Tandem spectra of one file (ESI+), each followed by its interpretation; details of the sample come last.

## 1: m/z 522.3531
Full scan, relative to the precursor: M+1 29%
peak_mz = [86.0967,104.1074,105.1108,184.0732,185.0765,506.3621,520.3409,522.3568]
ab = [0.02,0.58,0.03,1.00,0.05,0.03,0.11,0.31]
Lipid: LPC 18:1 (C26H52NO7P, [M+H]+). The chain is known only by its carbons and double bonds. Elutes at 271 s. CE 20.
Assigned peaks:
m/z 104.1074 C5H14NO+
m/z 184.0732 C5H15NO4P+
m/z 522.3568 C26H53NO7P+ precursor

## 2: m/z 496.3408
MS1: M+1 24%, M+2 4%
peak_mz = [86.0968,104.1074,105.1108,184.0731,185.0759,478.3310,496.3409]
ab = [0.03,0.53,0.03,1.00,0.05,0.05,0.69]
Fragments are those of a lysophosphatidylcholine. Mass fits LPC 16:0, C24H50NO7P, as [M+H]+. Elutes at 270 s. CE 20.
Assigned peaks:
m/z 104.1074 C5H14NO+
m/z 184.0731 C5H15NO4P+
m/z 478.3310 C24H49NO6P+ (H2O lost)
m/z 496.3409 C24H51NO7P+ precursor

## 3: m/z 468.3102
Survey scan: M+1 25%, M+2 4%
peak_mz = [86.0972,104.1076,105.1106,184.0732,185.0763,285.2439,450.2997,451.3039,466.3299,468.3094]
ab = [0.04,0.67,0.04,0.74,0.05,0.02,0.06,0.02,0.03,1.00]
[M+H]+ of LPC 14:0, C22H46NO7P (rule-based lipid annotation). Elutes at 339 s. CE 20.
Assigned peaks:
m/z 86.0972 C5H12N+
m/z 104.1076 C5H14NO+
m/z 184.0732 C5H15NO4P+
m/z 450.2997 C22H45NO6P+ (H2O lost)
m/z 468.3094 C22H47NO7P+ precursor

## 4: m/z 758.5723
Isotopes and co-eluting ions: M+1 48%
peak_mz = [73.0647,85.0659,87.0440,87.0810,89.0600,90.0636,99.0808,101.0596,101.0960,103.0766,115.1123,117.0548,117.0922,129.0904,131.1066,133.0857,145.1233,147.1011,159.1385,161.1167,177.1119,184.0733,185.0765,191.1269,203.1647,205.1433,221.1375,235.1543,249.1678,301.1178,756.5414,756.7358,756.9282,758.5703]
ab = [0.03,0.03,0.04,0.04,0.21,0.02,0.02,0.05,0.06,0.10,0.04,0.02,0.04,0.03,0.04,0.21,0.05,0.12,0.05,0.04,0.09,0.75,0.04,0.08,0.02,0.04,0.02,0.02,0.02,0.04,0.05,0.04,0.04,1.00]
Fragments are those of a phosphatidylcholine. Mass fits PC 34:2, C42H80NO8P, as [M+H]+. Sum composition; the individual chains are not resolved. Elutes at 260 s. CE 20.
Assigned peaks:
m/z 73.0647 C4H9O+
m/z 87.0440 C4H7O2+
m/z 87.0810 C5H11O+
m/z 101.0596 C5H9O2+
m/z 101.0960 C6H13O+
m/z 103.0766 C5H11O2+
m/z 115.1123 C7H15O+
m/z 117.0922 C6H13O2+
m/z 131.1066 C7H15O2+
m/z 145.1233 C8H17O2+
m/z 147.1011 C7H15O3+
m/z 159.1385 C9H19O2+
m/z 161.1167 C8H17O3+
m/z 184.0733 C5H15NO4P+
m/z 191.1269 C9H19O4+
m/z 205.1433 C10H21O4+
m/z 758.5703 C42H81NO8P+ precursor

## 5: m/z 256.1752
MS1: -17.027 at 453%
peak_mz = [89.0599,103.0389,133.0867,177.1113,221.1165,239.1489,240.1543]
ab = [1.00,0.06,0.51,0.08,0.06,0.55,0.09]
[M+NH4]+ of C10H22O6: pentaethylene glycol, OCCOCCOCCOCCOCCO. Likely class: Organooxygen compounds. Elutes at 166 s. CE 20.
Candidates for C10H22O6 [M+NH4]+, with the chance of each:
pentaethylene glycol, OCCOCCOCCOCCOCCO: 0.90
other: 0.10
Assigned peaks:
m/z 89.0599 C4H9O2+ (piece *CCOCCO)
m/z 103.0389 C4H7O3+ (C6H19NO3 lost)
m/z 133.0867 C6H13O3+ (piece *CCOCCOCCO)
m/z 177.1113 C8H17O4+ (piece *CCOCCOCCOCCO)
m/z 239.1489 C10H23O6+ (NH3 lost)

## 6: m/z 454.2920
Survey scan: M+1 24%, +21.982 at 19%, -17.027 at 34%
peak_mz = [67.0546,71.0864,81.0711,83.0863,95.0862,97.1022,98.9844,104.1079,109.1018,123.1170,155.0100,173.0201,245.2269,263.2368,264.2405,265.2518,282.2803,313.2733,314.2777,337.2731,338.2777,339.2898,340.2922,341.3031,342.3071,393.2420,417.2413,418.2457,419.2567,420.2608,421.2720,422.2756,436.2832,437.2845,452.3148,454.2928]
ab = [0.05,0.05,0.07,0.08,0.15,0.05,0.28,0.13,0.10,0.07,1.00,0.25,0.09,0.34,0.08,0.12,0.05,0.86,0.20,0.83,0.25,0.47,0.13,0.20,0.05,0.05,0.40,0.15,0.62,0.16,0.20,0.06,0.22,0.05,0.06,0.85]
Level 3: LPE 16:0 | C21H44NO7P | [M+H]+. Elutes at 342 s. CE 20.
Assigned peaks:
m/z 67.0546 C5H7+
m/z 71.0864 C5H11+
m/z 81.0711 C6H9+
m/z 83.0863 C6H11+
m/z 95.0862 C7H11+
m/z 97.1022 C7H13+
m/z 98.9844 H4O4P+
m/z 109.1018 C8H13+
m/z 123.1170 C9H15+
m/z 155.0100 C3H8O5P+
m/z 173.0201 C3H10O6P+
m/z 245.2269 C18H29+
m/z 263.2368 C18H31O+ (C3H14NO6P lost)
m/z 265.2518 C18H33O+ (C3H12NO6P lost)
m/z 282.2803 C18H36NO+ (C3H9O6P lost)
m/z 313.2733 C19H37O3+ (C2H8NO4P lost)
m/z 393.2420 C19H38O6P+ (C2H7NO lost)
m/z 419.2567 C21H40O6P+ (H2O + NH3 lost)
m/z 436.2832 C21H43NO6P+ (H2O lost)
m/z 454.2928 C21H45NO7P+ precursor

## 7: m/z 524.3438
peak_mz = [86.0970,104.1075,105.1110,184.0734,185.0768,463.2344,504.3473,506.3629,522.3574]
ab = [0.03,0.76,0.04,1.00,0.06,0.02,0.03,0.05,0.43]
No annotation. Elutes at 300 s. CE 20.

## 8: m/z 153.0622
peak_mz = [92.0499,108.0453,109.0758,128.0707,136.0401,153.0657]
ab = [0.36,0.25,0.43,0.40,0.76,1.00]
Not annotated. Elutes at 285 s. CE 20.

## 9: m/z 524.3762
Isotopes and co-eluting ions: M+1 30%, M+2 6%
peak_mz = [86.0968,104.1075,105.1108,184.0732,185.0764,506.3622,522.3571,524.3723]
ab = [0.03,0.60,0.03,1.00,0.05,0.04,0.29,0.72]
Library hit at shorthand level: LPC 18:0 | C26H54NO7P | [M+H]+. Branching and the place of the chain on the backbone are not determined. Belongs to lysophosphatidylcholine. Elutes at 348 s. CE 20.
Assigned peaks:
m/z 86.0968 C5H12N+
m/z 104.1075 C5H14NO+
m/z 184.0732 C5H15NO4P+
m/z 506.3622 C26H53NO6P+ (H2O lost)
m/z 524.3723 C26H55NO7P+ precursor

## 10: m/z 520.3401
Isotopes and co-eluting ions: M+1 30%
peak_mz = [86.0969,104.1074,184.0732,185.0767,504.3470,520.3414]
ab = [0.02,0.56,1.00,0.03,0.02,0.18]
[M+H]+ of LPC 18:2, C26H50NO7P (rule-based lipid annotation). Double-bond position and branching are not determined. Elutes at 267 s. CE 20.
Assigned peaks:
m/z 104.1074 C5H14NO+
m/z 184.0732 C5H15NO4P+
m/z 520.3414 C26H51NO7P+ precursor

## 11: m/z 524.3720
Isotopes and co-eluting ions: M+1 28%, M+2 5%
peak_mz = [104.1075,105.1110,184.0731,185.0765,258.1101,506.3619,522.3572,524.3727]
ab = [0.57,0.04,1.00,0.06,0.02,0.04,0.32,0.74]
Lipid: LPC 18:0 (C26H54NO7P, [M+H]+). Branching and the place of the chain on the backbone are not determined. Elutes at 270 s. CE 20.
Assigned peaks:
m/z 104.1075 C5H14NO+
m/z 184.0731 C5H15NO4P+
m/z 524.3727 C26H55NO7P+ precursor

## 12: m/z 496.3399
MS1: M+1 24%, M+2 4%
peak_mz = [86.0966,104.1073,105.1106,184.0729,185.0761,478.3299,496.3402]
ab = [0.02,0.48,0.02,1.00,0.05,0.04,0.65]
Fragments are those of a lysophosphatidylcholine. Mass fits LPC 16:0, C24H50NO7P, as [M+H]+. Elutes at 335 s. CE 20.
Assigned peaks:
m/z 104.1073 C5H14NO+
m/z 184.0729 C5H15NO4P+
m/z 478.3299 C24H49NO6P+ (H2O lost)
m/z 496.3402 C24H51NO7P+ precursor

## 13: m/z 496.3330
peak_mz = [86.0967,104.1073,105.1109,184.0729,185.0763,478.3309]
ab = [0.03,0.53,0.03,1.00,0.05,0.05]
Ion formula C24H51NO7P+; adduct and structure open. Likely class: Glycerophospholipids. Elutes at 333 s. CE 20.
Assigned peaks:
m/z 104.1073 C5H14NO+
m/z 184.0729 C5H15NO4P+
m/z 478.3309 C24H49NO6P+ (H2O lost)

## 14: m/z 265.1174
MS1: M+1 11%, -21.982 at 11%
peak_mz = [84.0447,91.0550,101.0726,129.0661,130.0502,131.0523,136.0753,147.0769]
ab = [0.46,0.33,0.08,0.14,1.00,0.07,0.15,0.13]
Level 2: Phenylacetylglutamine | C13H16N2O4 | [M+H]+ | NC(=O)CCC(NC(=O)Cc1ccccc1)C(=O)O Regioisomers cannot be ruled out by MS2. Belongs to Organic acids and derivatives > Carboxylic acids and derivatives. Elutes at 337 s. CE 20.
Assigned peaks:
m/z 84.0447 C4H6NO+ (C9H11NO3 lost)
m/z 91.0550 C7H7+ benzyl/tropylium
m/z 101.0726 C4H9N2O+ (C9H8O3 lost)
m/z 129.0661 C5H9N2O2+ (C8H8O2 lost)
m/z 130.0502 C5H8NO3+ (piece *C(CCC(N)=O)C(=O)O)
m/z 136.0753 C8H10NO+ (piece *NC(=O)Cc1ccccc1)
m/z 147.0769 C5H11N2O3+ (piece *NC(CCC(N)=O)C(=O)O)

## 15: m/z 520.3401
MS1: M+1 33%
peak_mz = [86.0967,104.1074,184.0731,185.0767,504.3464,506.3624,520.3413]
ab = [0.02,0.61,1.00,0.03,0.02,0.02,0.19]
Fragments are those of a lysophosphatidylcholine. Mass fits LPC 18:2, C26H50NO7P, as [M+H]+. Double-bond position and branching are not determined. Elutes at 336 s. CE 20.
Assigned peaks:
m/z 104.1074 C5H14NO+
m/z 184.0731 C5H15NO4P+
m/z 520.3413 C26H51NO7P+ precursor

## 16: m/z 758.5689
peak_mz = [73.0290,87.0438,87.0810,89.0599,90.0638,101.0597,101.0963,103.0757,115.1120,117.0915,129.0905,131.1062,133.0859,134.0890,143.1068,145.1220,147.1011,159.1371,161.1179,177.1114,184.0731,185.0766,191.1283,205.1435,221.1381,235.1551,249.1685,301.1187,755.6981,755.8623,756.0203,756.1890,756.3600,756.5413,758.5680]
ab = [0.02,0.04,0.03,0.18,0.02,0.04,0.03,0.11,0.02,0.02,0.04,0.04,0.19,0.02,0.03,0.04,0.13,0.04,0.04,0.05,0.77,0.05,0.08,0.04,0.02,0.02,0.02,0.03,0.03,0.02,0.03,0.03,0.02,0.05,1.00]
Likely formula C42H80NO8P ([M+H]+, ion C42H81NO8P+). Likely class: Glycerophospholipids. Elutes at 330 s. CE 20.
Assigned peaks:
m/z 87.0438 C4H7O2+
m/z 101.0597 C5H9O2+
m/z 103.0757 C5H11O2+
m/z 129.0905 C7H13O2+
m/z 131.1062 C7H15O2+
m/z 145.1220 C8H17O2+
m/z 147.1011 C7H15O3+
m/z 159.1371 C9H19O2+
m/z 161.1179 C8H17O3+
m/z 184.0731 C5H15NO4P+
m/z 191.1283 C9H19O4+
m/z 205.1435 C10H21O4+
m/z 758.5680 C42H81NO8P+ precursor

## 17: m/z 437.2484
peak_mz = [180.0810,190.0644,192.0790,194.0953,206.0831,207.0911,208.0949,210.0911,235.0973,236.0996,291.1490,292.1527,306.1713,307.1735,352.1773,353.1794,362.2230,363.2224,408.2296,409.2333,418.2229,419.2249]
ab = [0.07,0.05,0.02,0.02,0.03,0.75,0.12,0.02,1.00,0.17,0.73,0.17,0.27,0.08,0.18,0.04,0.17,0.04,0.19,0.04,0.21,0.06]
No annotation. Elutes at 219 s. CE 20.

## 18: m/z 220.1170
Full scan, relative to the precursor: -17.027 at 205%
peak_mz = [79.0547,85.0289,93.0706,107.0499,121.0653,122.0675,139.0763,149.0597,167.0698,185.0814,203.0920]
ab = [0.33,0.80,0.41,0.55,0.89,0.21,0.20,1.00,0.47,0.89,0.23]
Likely formula C9H14O5 ([M+NH4]+, ion C9H18NO5+). Elutes at 289 s. CE 20.
Assigned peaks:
m/z 79.0547 C6H7+ (C3H11NO5 lost)
m/z 85.0289 C4H5O2+ (C5H13NO3 lost)
m/z 93.0706 C7H9+ (C2H9NO5 lost)
m/z 107.0499 C7H7O+ (C2H11NO4 lost)
m/z 121.0653 C8H9O+ (CH9NO4 lost)
m/z 139.0763 C8H11O2+ (CH7NO3 lost)
m/z 149.0597 C9H9O2+ (H9NO3 lost)
m/z 167.0698 C9H11O3+ (2 H2O + NH3 lost)
m/z 185.0814 C9H13O4+ (H2O + NH3 lost)
m/z 203.0920 C9H15O5+ (NH3 lost)

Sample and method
Organism: Homo sapiens
Instrument: Bruker Impact II QqTOF
Preparation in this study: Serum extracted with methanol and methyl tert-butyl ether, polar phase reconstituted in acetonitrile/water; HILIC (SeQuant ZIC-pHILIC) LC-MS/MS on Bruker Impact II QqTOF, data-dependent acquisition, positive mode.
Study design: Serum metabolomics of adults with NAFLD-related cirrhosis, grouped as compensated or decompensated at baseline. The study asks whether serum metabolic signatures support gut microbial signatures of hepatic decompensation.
Material: serum
Method: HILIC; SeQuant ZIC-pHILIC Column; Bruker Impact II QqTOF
Clinical group: compensated NAFLD-related cirrhosis
Dataset: Cirrhosis-related metabolomics study
